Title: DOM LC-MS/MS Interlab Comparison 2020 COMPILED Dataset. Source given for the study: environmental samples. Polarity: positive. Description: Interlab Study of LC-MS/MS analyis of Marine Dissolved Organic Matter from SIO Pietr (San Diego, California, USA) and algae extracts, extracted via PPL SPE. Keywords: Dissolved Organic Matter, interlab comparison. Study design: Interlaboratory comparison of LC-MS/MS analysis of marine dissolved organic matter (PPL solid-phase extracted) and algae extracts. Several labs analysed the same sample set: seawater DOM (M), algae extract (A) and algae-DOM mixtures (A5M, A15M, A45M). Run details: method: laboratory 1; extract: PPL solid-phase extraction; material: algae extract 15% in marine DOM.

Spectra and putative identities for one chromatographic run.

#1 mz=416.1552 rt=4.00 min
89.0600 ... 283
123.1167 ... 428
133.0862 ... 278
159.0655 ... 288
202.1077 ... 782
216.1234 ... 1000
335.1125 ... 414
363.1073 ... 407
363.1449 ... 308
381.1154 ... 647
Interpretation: Composition C18H26NO10+; not identified further. (p = 0.97).
Fragment ions: m/z 89.0600 C4H9O2+ | m/z 123.1167 C9H15+ | m/z 133.0862 C6H13O3+ | m/z 159.0655 C7H11O4+ | m/z 202.1077 C9H16NO4+ | m/z 216.1234 C10H18NO4+ | m/z 335.1125 C17H19O7+ | m/z 363.1073 C18H19O8+

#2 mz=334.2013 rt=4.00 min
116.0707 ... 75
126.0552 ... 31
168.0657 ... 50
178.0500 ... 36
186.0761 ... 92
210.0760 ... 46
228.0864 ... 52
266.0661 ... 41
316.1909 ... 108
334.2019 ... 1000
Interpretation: Ion formula probably C19H28NO4+. (p = 0.82).
Fragment ions: m/z 116.0707 C5H10NO2+ | m/z 126.0552 C6H8NO2+ | m/z 168.0657 C8H10NO3+ | m/z 178.0500 C9H8NO3+ | m/z 186.0761 C8H12NO4+ | m/z 210.0760 C10H12NO4+ | m/z 316.1909 C19H26NO3+ | m/z 334.2019 C19H28NO4+ (precursor)

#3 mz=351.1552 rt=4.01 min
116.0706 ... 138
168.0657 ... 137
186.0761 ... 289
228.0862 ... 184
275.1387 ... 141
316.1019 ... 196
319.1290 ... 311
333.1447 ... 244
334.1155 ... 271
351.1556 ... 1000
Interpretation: Ion formula probably C17H23N2O6+. (p = 0.51).
Fragment ions: m/z 116.0706 C5H10NO2+ | m/z 168.0657 C8H10NO3+ | m/z 186.0761 C8H12NO4+ | m/z 228.0862 C10H14NO5+ | m/z 275.1387 C15H19N2O3+ | m/z 319.1290 C16H19N2O5+ | m/z 333.1447 C17H21N2O5+ | m/z 351.1556 C17H23N2O6+ (precursor)

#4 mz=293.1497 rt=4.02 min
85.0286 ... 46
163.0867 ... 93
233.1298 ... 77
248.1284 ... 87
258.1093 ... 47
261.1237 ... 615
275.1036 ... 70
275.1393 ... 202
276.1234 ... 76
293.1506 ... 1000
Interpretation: Likely formula C15H20N2O4 ([M+H]+, ion C15H21N2O4+). (p = 0.76).
Fragment ions: m/z 85.0286 C4H5O2+ | m/z 163.0867 C9H11N2O+ | m/z 248.1284 C14H18NO3+ | m/z 261.1237 C14H17N2O3+ | m/z 275.1393 C15H19N2O3+ | m/z 276.1234 C15H18NO4+ | m/z 293.1506 C15H21N2O4+ (precursor)

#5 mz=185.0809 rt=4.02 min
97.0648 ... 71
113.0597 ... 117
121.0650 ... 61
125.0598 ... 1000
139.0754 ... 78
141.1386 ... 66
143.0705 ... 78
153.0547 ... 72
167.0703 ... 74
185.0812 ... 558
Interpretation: Likely formula C9H12O4 ([M+H]+, ion C9H13O4+). (p = 0.82).
Fragment ions: m/z 97.0648 C6H9O+ | m/z 113.0597 C6H9O2+ | m/z 121.0650 C8H9O+ | m/z 125.0598 C7H9O2+ | m/z 139.0754 C8H11O2+ | m/z 143.0705 C7H11O3+ | m/z 153.0547 C8H9O3+ | m/z 167.0703 C9H11O3+ | m/z 185.0812 C9H13O4+ (precursor)

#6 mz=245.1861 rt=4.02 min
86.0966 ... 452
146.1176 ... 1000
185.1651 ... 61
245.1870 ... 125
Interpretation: Likely formula C12H24N2O3 ([M+H]+, ion C12H25N2O3+). (p = 0.99).
Fragment ions: m/z 86.0966 C5H12N+ | m/z 146.1176 C7H16NO2+ | m/z 185.1651 C10H21N2O+ | m/z 245.1870 C12H25N2O3+ (precursor)
Structure candidates for C12H24N2O3 [M+H]+, most likely first: COC(=O)C(CC(C)C)NC(=O)C(N)C(C)C: 12% | other: 88%

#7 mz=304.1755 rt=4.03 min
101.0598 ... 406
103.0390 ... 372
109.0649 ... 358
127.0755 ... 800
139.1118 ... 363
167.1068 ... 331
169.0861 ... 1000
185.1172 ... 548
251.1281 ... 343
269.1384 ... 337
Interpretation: Likely formula C14H22O6 ([M+NH4]+, ion C14H26NO6+). (p = 0.99).
Fragment ions: m/z 101.0598 C5H9O2+ | m/z 103.0390 C4H7O3+ | m/z 109.0649 C7H9O+ | m/z 127.0755 C7H11O2+ | m/z 139.1118 C9H15O+ | m/z 167.1068 C10H15O2+ | m/z 169.0861 C9H13O3+ | m/z 185.1172 C10H17O3+ | m/z 251.1281 C14H19O4+ | m/z 269.1384 C14H21O5+

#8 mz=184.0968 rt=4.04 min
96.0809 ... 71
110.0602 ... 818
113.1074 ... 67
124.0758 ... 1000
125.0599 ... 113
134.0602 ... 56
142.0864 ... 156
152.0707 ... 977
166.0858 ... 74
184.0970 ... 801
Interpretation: Likely formula C9H13NO3 ([M+H]+, ion C9H14NO3+). (p = 0.82).
Fragment ions: m/z 96.0809 C6H10N+ | m/z 110.0602 C6H8NO+ | m/z 124.0758 C7H10NO+ | m/z 125.0599 C7H9O2+ | m/z 134.0602 C8H8NO+ | m/z 142.0864 C7H12NO2+ | m/z 152.0707 C8H10NO2+ | m/z 166.0858 C9H12NO2+ | m/z 184.0970 C9H14NO3+ (precursor)

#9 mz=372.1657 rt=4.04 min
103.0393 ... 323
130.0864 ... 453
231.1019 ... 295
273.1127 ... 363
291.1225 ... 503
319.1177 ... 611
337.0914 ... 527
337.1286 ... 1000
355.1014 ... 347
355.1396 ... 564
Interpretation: Composition C17H26NO8+; not identified further. (p = 1.00).
Fragment ions: m/z 103.0393 C4H7O3+ | m/z 231.1019 C14H15O3+ | m/z 273.1127 C16H17O4+ | m/z 291.1225 C16H19O5+ | m/z 319.1177 C17H19O6+ | m/z 337.1286 C17H21O7+ | m/z 355.1396 C17H23O8+

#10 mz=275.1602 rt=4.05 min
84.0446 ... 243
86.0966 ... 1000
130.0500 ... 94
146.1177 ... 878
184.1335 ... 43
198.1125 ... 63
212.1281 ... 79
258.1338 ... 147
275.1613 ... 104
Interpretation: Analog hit: gamma-Glutamylleucine | CC(C)CC(N=C(O)CCC(N)C(=O)O)C(=O)O | [M+H]+ | delta +14.0157 | +CH2. 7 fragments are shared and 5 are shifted. Ion C12H23N2O5+, neutral C12H22N2O5. Reads as one more CH2 (methylated form or homolog).
Fragment ions: m/z 84.0446 C4H6NO+ | m/z 86.0966 C5H12N+ | m/z 130.0500 C5H8NO3+ | m/z 146.1177 C7H16NO2+ | m/z 184.1335 C10H18NO2+ | m/z 198.1125 C10H16NO3+ | m/z 212.1281 C11H18NO3+ | m/z 258.1338 C12H20NO5+ | m/z 275.1613 C12H23N2O5+ (precursor)

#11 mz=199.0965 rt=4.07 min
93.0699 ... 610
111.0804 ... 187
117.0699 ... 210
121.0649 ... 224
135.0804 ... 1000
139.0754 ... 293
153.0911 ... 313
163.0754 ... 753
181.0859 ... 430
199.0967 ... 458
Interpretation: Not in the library, but it fragments like Hydroxyphenyllactic acid (O=C(O)C(O)Cc1ccc(O)cc1) offset by +16.0313 = +CH4. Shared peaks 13, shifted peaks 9. That gives C10H14O4 ([M+H]+). Treat the relationship as a lead only.
Fragment ions: m/z 93.0699 C7H9+ | m/z 111.0804 C7H11O+ | m/z 121.0649 C8H9O+ | m/z 135.0804 C9H11O+ | m/z 139.0754 C8H11O2+ | m/z 153.0911 C9H13O2+ | m/z 163.0754 C10H11O2+ | m/z 181.0859 C10H13O3+ | m/z 199.0967 C10H15O4+ (precursor)

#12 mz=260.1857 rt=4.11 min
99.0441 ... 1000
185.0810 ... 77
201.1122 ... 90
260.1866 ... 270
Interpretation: Composition C13H26NO4+; not identified further. (p = 1.00).
Fragment ions: m/z 99.0441 C5H7O2+ | m/z 201.1122 C10H17O4+ | m/z 260.1866 C13H26NO4+ (precursor)
Structure candidates for C13H26NO4 [M]+, most likely first: [4-carboxy-3-(3-methylbutanoyloxy)butyl]-trimethylazanium, CC(C)CC(=O)OC(CC[N+](C)(C)C)CC(=O)O: 8% | (4-carboxy-3-pentanoyloxybutyl)-trimethylazanium, CCCCC(=O)OC(CC[N+](C)(C)C)CC(=O)O: 5% | other: 87%

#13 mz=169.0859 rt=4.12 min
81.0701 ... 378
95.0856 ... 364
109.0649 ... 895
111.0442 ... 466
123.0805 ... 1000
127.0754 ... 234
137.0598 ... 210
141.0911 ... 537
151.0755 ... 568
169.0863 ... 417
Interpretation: Composition C9H13O3+; not identified further. (p = 1.00).
Fragment ions: m/z 81.0701 C6H9+ | m/z 95.0856 C7H11+ | m/z 109.0649 C7H9O+ | m/z 111.0442 C6H7O2+ | m/z 123.0805 C8H11O+ | m/z 127.0754 C7H11O2+ | m/z 137.0598 C8H9O2+ | m/z 141.0911 C8H13O2+ | m/z 151.0755 C9H11O2+ | m/z 169.0863 C9H13O3+ (precursor)

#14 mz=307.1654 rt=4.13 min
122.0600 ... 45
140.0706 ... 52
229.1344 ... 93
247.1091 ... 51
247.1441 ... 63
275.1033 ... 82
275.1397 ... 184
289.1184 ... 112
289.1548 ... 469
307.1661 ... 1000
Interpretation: Composition C16H23N2O4+; not identified further. (p = 0.99).
Fragment ions: m/z 122.0600 C7H8NO+ | m/z 140.0706 C7H10NO2+ | m/z 229.1344 C14H17N2O+ | m/z 247.1441 C14H19N2O2+ | m/z 275.1397 C15H19N2O3+ | m/z 289.1548 C16H21N2O3+ | m/z 307.1661 C16H23N2O4+ (precursor)

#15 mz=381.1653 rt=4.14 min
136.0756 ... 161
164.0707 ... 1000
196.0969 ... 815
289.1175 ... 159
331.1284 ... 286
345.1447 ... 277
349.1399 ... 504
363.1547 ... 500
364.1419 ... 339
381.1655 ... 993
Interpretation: Composition C18H25N2O7+; not identified further. (p = 0.91).
Fragment ions: m/z 136.0756 C8H10NO+ | m/z 164.0707 C9H10NO2+ | m/z 196.0969 C10H14NO3+ | m/z 331.1284 C17H19N2O5+ | m/z 345.1447 C18H21N2O5+ | m/z 349.1399 C17H21N2O6+ | m/z 363.1547 C18H23N2O6+ | m/z 381.1655 C18H25N2O7+ (precursor)

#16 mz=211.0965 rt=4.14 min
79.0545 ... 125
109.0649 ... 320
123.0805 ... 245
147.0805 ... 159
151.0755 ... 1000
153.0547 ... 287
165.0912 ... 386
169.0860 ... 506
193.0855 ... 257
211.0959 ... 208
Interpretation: Likely formula C11H14O4 ([M+H]+, ion C11H15O4+). (p = 0.79).
Fragment ions: m/z 79.0545 C6H7+ | m/z 109.0649 C7H9O+ | m/z 123.0805 C8H11O+ | m/z 147.0805 C10H11O+ | m/z 151.0755 C9H11O2+ | m/z 153.0547 C8H9O3+ | m/z 165.0912 C10H13O2+ | m/z 169.0860 C9H13O3+ | m/z 193.0855 C11H13O3+ | m/z 211.0959 C11H15O4+ (precursor)

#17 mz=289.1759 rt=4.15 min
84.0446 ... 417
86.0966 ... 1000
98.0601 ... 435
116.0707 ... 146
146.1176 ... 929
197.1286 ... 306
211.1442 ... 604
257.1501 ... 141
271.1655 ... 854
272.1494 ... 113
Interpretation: Likely formula C13H24N2O5 ([M+H]+, ion C13H25N2O5+). Class: Carboxylic acids and derivatives. (p = 0.99).
Fragment ions: m/z 84.0446 C4H6NO+ | m/z 86.0966 C5H12N+ | m/z 98.0601 C5H8NO+ | m/z 116.0707 C5H10NO2+ | m/z 146.1176 C7H16NO2+ | m/z 197.1286 C10H17N2O2+ | m/z 211.1442 C11H19N2O2+ | m/z 257.1501 C12H21N2O4+ | m/z 271.1655 C13H23N2O4+ | m/z 272.1494 C13H22NO5+
Structure candidates for C13H24N2O5 [M+H]+, most likely first: COC(=O)CCC(N)C(=O)NC(CC(C)C)C(=O)OC (in silico): 13% | other: 87%

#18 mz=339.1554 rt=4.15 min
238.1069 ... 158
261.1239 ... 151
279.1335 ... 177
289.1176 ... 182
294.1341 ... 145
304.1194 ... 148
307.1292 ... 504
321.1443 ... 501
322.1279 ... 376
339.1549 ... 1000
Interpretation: Composition C16H23N2O6+; not identified further. (p = 0.98).
Fragment ions: m/z 238.1069 C12H16NO4+ | m/z 261.1239 C14H17N2O3+ | m/z 279.1335 C14H19N2O4+ | m/z 289.1176 C15H17N2O4+ | m/z 294.1341 C15H20NO5+ | m/z 307.1292 C15H19N2O5+ | m/z 321.1443 C16H21N2O5+ | m/z 322.1279 C16H20NO6+ | m/z 339.1549 C16H23N2O6+ (precursor)

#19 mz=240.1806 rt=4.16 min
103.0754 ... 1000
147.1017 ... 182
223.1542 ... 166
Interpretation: Tetraglyme, COCCOCCOCCOCCOC; C10H22O5, [M+NH4]+. No standard was run. (p = 0.97).
Fragment ions: m/z 103.0754 C5H11O2+ (*CCOCCOC) | m/z 147.1017 C7H15O3+ (*CCOCCOCCOC) | m/z 223.1542 C10H23O5+
Structure candidates for C10H22O5 [M+NH4]+, most likely first: Tetraglyme, COCCOCCOCCOCCOC: 97% | other: 3%

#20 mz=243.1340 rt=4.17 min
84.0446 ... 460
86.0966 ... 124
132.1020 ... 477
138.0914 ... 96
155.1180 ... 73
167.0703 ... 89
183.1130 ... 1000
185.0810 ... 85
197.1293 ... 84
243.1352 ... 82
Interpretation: Composition C11H19N2O4+; not identified further. Class: Carboxylic acids and derivatives. (p = 1.00).
Fragment ions: m/z 84.0446 C4H6NO+ | m/z 86.0966 C5H12N+ | m/z 132.1020 C6H14NO2+ | m/z 138.0914 C8H12NO+ | m/z 155.1180 C8H15N2O+ | m/z 167.0703 C9H11O3+ | m/z 183.1130 C9H15N2O2+ | m/z 185.0810 C9H13O4+ | m/z 197.1293 C10H17N2O2+ | m/z 243.1352 C11H19N2O4+ (precursor)

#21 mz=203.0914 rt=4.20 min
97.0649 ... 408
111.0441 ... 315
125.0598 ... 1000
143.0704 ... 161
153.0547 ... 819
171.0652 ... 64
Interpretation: Likely formula C9H14O5 ([M+H]+, ion C9H15O5+). (p = 0.92).
Fragment ions: m/z 97.0649 C6H9O+ | m/z 111.0441 C6H7O2+ | m/z 125.0598 C7H9O2+ | m/z 143.0704 C7H11O3+ | m/z 153.0547 C8H9O3+ | m/z 171.0652 C8H11O4+

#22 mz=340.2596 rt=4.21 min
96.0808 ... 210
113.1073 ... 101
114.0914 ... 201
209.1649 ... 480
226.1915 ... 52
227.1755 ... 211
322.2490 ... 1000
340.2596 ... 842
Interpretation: Composition C18H34N3O3+; not identified further. Class: Lactams. (p = 0.99).
Fragment ions: m/z 96.0808 C6H10N+ | m/z 113.1073 C6H13N2+ | m/z 114.0914 C6H12NO+ | m/z 209.1649 C12H21N2O+ | m/z 226.1915 C12H24N3O+ | m/z 227.1755 C12H23N2O2+ | m/z 322.2490 C18H32N3O2+ | m/z 340.2596 C18H34N3O3+ (precursor)

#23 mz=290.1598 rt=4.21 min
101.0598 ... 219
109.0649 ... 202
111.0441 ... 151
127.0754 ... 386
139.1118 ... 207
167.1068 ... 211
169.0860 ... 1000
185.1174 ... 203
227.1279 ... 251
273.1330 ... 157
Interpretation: Composition C13H24NO6+; not identified further. (p = 0.99).
Fragment ions: m/z 101.0598 C5H9O2+ | m/z 109.0649 C7H9O+ | m/z 111.0441 C6H7O2+ | m/z 127.0754 C7H11O2+ | m/z 139.1118 C9H15O+ | m/z 167.1068 C10H15O2+ | m/z 169.0860 C9H13O3+ | m/z 185.1174 C10H17O3+ | m/z 227.1279 C12H19O4+ | m/z 273.1330 C13H21O6+

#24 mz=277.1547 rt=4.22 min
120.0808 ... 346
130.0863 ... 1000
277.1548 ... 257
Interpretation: Likely formula C15H20N2O3 ([M+H]+, ion C15H21N2O3+). (p = 0.86).
Fragment ions: m/z 120.0808 C8H10N+ | m/z 130.0863 C6H12NO2+ | m/z 277.1548 C15H21N2O3+ (precursor)

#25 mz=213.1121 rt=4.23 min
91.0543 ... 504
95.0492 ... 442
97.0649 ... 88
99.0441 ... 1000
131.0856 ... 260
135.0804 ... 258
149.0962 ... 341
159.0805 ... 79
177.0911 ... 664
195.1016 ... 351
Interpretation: Composition C11H17O4+; not identified further. (p = 1.00).
Fragment ions: m/z 91.0543 C7H7+ | m/z 95.0492 C6H7O+ | m/z 97.0649 C6H9O+ | m/z 99.0441 C5H7O2+ | m/z 131.0856 C10H11+ | m/z 135.0804 C9H11O+ | m/z 149.0962 C10H13O+ | m/z 159.0805 C11H11O+ | m/z 177.0911 C11H13O2+ | m/z 195.1016 C11H15O3+

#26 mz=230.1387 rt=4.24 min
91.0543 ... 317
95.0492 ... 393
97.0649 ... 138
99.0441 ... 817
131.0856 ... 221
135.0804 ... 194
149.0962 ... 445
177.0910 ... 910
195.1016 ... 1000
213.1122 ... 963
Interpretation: Likely formula C11H16O4 ([M+NH4]+, ion C11H20NO4+). (p = 0.97).
Fragment ions: m/z 91.0543 C7H7+ | m/z 95.0492 C6H7O+ | m/z 97.0649 C6H9O+ | m/z 99.0441 C5H7O2+ | m/z 131.0856 C10H11+ | m/z 135.0804 C9H11O+ | m/z 149.0962 C10H13O+ | m/z 177.0910 C11H13O2+ | m/z 195.1016 C11H15O3+ | m/z 213.1122 C11H17O4+
Structure candidates for C11H16O4 [M+NH4]+, most likely first: 1-(2-methyl-5-oxooxolan-2-yl)hexane-2,5-dione, CC(=O)CCC(=O)CC1(C)CCC(=O)O1: 44% | 5-(3-oxobutyl)-5-(2-oxopropyl)oxolan-2-one, CC(=O)CCC1(CC(C)=O)CCC(=O)O1: 14% | C=C1CC(C(C)=O)C(C)(CCC(=O)O)O1: 5% | 4-[(2-methyl-5-oxooxolan-2-yl)methyl]pent-4-enoic acid, C=C(CCC(=O)O)CC1(C)CCC(=O)O1: 4% | other: 33%

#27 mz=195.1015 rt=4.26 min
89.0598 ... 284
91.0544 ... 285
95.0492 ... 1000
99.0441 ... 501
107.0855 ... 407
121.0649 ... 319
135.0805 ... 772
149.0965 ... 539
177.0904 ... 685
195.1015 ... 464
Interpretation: Composition C11H15O3+; not identified further. May be an in-source fragment. (p = 1.00).
Fragment ions: m/z 91.0544 C7H7+ | m/z 95.0492 C6H7O+ | m/z 99.0441 C5H7O2+ | m/z 107.0855 C8H11+ | m/z 121.0649 C8H9O+ | m/z 135.0805 C9H11O+ | m/z 149.0965 C10H13O+ | m/z 177.0904 C11H13O2+ | m/z 195.1015 C11H15O3+ (precursor)

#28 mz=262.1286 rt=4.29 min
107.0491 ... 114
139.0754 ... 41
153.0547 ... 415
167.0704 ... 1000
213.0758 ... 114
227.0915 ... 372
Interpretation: Likely formula C11H16O6 ([M+NH4]+, ion C11H20NO6+). (p = 0.99).
Fragment ions: m/z 107.0491 C7H7O+ | m/z 139.0754 C8H11O2+ | m/z 153.0547 C8H9O3+ | m/z 167.0704 C9H11O3+ | m/z 213.0758 C10H13O5+ | m/z 227.0915 C11H15O5+

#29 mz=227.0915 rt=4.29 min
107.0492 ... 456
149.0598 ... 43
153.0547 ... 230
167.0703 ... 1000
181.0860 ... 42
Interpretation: Composition C11H15O5+; not identified further. (p = 1.00) Possibly an in-source product of 28.
Fragment ions: m/z 107.0492 C7H7O+ | m/z 149.0598 C9H9O2+ | m/z 153.0547 C8H9O3+ | m/z 167.0703 C9H11O3+ | m/z 181.0860 C10H13O3+

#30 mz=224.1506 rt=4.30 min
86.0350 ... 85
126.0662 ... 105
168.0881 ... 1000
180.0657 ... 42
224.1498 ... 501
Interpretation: Composition C10H18N5O+; not identified further. (p = 1.00).
Fragment ions: m/z 126.0662 C5H8N3O+ | m/z 168.0881 C6H10N5O+ | m/z 224.1498 C10H18N5O+ (precursor)

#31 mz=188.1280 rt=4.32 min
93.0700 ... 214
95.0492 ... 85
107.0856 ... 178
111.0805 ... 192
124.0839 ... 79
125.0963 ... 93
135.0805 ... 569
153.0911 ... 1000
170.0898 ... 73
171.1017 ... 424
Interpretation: Likely formula C9H14O3 ([M+NH4]+, ion C9H18NO3+). (p = 0.95).
Fragment ions: m/z 93.0700 C7H9+ | m/z 95.0492 C6H7O+ | m/z 107.0856 C8H11+ | m/z 111.0805 C7H11O+ | m/z 125.0963 C8H13O+ | m/z 135.0805 C9H11O+ | m/z 153.0911 C9H13O2+ | m/z 171.1017 C9H15O3+
Structure candidates for C9H14O3 [M+NH4]+, most likely first: 5-(4-oxopentyl)oxolan-2-one, CC(=O)CCCC1CCC(=O)O1: 22% | 6-(3-oxobutyl)oxan-2-one, CC(=O)CCC1CCCC(=O)O1: 4% | other: 74%

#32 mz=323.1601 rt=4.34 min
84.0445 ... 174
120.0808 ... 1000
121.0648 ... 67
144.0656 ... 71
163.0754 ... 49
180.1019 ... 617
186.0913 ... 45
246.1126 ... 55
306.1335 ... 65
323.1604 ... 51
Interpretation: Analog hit: 3-amino-4-((1-methoxy-1-oxo-3-phenylpropan-2-yl)amino)-2-oxobutanoic acid pentanoyl chloride | CCCCC(=O)NC(CNC(Cc1ccccc1)C(=O)OC)C(=O)C(=O)O | [M+H]+ | delta -56.0262 | -C3H4O. (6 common, 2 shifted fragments) So [M+H]+ of C16H22N2O5. Treat the relationship as a lead only.
Fragment ions: m/z 120.0808 C8H10N+ | m/z 121.0648 C8H9O+ | m/z 144.0656 C6H10NO3+ | m/z 163.0754 C10H11O2+ | m/z 180.1019 C10H14NO2+ | m/z 323.1604 C16H23N2O5+ (precursor)

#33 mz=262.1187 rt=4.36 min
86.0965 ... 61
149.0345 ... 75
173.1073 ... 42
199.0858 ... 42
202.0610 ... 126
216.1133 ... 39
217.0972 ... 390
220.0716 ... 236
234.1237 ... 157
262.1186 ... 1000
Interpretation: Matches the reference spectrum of Imazapyr. Formula C13H15N3O3, ion [M+H]+, structure CC(C)C1(C)N=C(c2ncccc2C(=O)O)NC1=O.
Fragment ions: m/z 86.0965 C5H12N+ | m/z 149.0345 C7H5N2O2+ | m/z 173.1073 C11H13N2+ | m/z 199.0858 C12H11N2O+ | m/z 202.0610 C10H8N3O2+ | m/z 216.1133 C12H14N3O+ | m/z 217.0972 C12H13N2O2+ | m/z 220.0716 C10H10N3O3+ | m/z 234.1237 C12H16N3O2+ | m/z 262.1186 C13H16N3O3+ (precursor)

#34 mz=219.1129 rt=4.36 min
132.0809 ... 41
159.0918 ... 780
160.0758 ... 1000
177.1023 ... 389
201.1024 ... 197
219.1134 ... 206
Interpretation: Likely formula C12H14N2O2 ([M+H]+, ion C12H15N2O2+). (p = 1.00).
Fragment ions: m/z 132.0809 C9H10N+ | m/z 159.0918 C10H11N2+ | m/z 160.0758 C10H10NO+ | m/z 177.1023 C10H13N2O+ | m/z 201.1024 C12H13N2O+ | m/z 219.1134 C12H15N2O2+ (precursor)
Structure candidates for C12H14N2O2 [M+H]+, most likely first: N-Acetylserotonin, CC(=O)NCCc1c[nH]c2ccc(O)cc12: 11% | 3a-acetoxyl-1,2,3,3a,8,8a-hexahydropyrrolo-[2,3-b]indol, CC(=O)OC12CCNC1Nc1ccccc12: 3% | other: 86%

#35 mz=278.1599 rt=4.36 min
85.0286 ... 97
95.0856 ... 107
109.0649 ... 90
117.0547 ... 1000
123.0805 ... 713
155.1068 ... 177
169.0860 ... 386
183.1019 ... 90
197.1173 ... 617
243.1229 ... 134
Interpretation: Likely formula C12H20O6 ([M+NH4]+, ion C12H24NO6+). (p = 0.96).
Fragment ions: m/z 85.0286 C4H5O2+ | m/z 95.0856 C7H11+ | m/z 109.0649 C7H9O+ | m/z 117.0547 C5H9O3+ | m/z 123.0805 C8H11O+ | m/z 155.1068 C9H15O2+ | m/z 169.0860 C9H13O3+ | m/z 183.1019 C10H15O3+ | m/z 197.1173 C11H17O3+ | m/z 243.1229 C12H19O5+

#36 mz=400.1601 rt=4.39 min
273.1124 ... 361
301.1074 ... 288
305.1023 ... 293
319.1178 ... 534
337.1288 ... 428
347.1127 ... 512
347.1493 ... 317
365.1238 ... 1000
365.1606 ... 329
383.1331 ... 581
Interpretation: Composition C18H26NO9+; not identified further. (p = 1.00).
Fragment ions: m/z 273.1124 C16H17O4+ | m/z 301.1074 C17H17O5+ | m/z 305.1023 C16H17O6+ | m/z 319.1178 C17H19O6+ | m/z 337.1288 C17H21O7+ | m/z 347.1127 C18H19O7+ | m/z 365.1238 C18H21O8+ | m/z 383.1331 C18H23O9+

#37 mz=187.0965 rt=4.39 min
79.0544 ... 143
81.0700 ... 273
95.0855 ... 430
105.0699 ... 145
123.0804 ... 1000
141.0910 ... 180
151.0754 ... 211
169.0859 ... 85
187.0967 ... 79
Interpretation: Composition C9H15O4+; not identified further. (p = 1.00).
Fragment ions: m/z 79.0544 C6H7+ | m/z 81.0700 C6H9+ | m/z 95.0855 C7H11+ | m/z 105.0699 C8H9+ | m/z 123.0804 C8H11O+ | m/z 141.0910 C8H13O2+ | m/z 151.0754 C9H11O2+ | m/z 169.0859 C9H13O3+ | m/z 187.0967 C9H15O4+ (precursor)

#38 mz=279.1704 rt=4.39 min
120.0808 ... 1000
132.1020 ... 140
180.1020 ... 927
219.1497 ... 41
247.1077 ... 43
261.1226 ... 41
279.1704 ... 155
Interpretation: Likely formula C15H22N2O3 ([M+H]+, ion C15H23N2O3+). Class: Carboxylic acids and derivatives. (p = 0.95).
Fragment ions: m/z 120.0808 C8H10N+ | m/z 132.1020 C6H14NO2+ | m/z 180.1020 C10H14NO2+ | m/z 219.1497 C13H19N2O+ | m/z 279.1704 C15H23N2O3+ (precursor)
Structure candidates for C15H22N2O3 [M+H]+, most likely first: COC(=O)C(Cc1ccccc1)NC(=O)C(N)C(C)C: 19% | other: 81%
